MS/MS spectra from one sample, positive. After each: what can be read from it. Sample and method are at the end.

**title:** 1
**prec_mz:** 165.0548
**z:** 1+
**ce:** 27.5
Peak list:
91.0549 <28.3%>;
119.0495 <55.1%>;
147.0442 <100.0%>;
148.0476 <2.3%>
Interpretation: Level 2: p-coumaric acid | C9H8O3 | [M+H]+ | O=C(O)C=Cc1ccc(O)cc1 Alternative with the same formula: 3-hydroxycinnamic acid (O=C(O)C=Cc1cccc(O)c1). Belongs to Cinnamic acids and derivatives.
Peaks: 147.0442: C9H7O2+ (loss of H2O) | 119.0495: C8H7O+ (loss of CH2O2) | 91.0549: C7H7+ (loss of C2H2O3)

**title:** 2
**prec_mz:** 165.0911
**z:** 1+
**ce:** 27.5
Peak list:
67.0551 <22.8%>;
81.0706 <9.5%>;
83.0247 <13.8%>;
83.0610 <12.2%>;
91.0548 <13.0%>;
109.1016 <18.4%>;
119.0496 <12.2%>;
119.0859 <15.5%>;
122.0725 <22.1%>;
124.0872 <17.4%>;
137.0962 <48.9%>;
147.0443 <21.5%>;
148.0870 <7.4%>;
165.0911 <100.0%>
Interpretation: Composition C10H13O2+; not identified further.
Peaks: 165.0911: precursor | 137.0962: C9H13O+ (loss of CO) | 122.0725: C8H10O+• | 119.0859: C9H11+ (loss of CH2O2) | 119.0496: C8H7O+ (loss of C2H6O) | 109.1016: C8H13+ (loss of C2O2) | 91.0548: C7H7+ (loss of C3H6O2) | 81.0706: C6H9+ (loss of C4H4O2) | 67.0551: C5H7+ (loss of C5H6O2)
Candidates for C10H12O2 [M+H]+, with the chance of each: 3,6-dimethyl-5,6-dihydro-4H-2-benzofuran-1-one, CC1=C2CCC(C)C=C2C(=O)O1 (20%) | CC1=C2CCC(C)C=C2OC1=O (18%) | 5-methylidene-4-oxatricyclo[5.2.1.02,6]decan-3-one, C=C1OC(=O)C2C3CCC(C3)C12 (10%) | something else (52%)

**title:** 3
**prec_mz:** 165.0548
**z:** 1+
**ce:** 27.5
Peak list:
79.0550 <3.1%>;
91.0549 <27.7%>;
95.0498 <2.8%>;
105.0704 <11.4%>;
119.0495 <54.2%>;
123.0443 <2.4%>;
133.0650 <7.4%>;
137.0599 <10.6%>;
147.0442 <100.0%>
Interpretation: Level 2: p-coumaric acid | C9H8O3 | [M+H]+ | O=C(O)C=Cc1ccc(O)cc1 The spectrum does not separate it from 3-hydroxycinnamic acid (O=C(O)C=Cc1cccc(O)c1). Belongs to Phenylpropanoids and polyketides > Cinnamic acids and derivatives.
Peaks: 147.0442: C9H7O2+ (loss of H2O) | 123.0443: C7H7O2+ (loss of C2H2O) | 119.0495: C8H7O+ (loss of CH2O2) | 95.0498: C6H7O+ (loss of C3H2O2) | 91.0549: C7H7+ (loss of C2H2O3)

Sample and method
Source given for the study: Arundina graminifolia
MS platform: Q Exactive
Data set: Reference metabolome of Arundina graminifolia, several tissues, redundant spectra removed
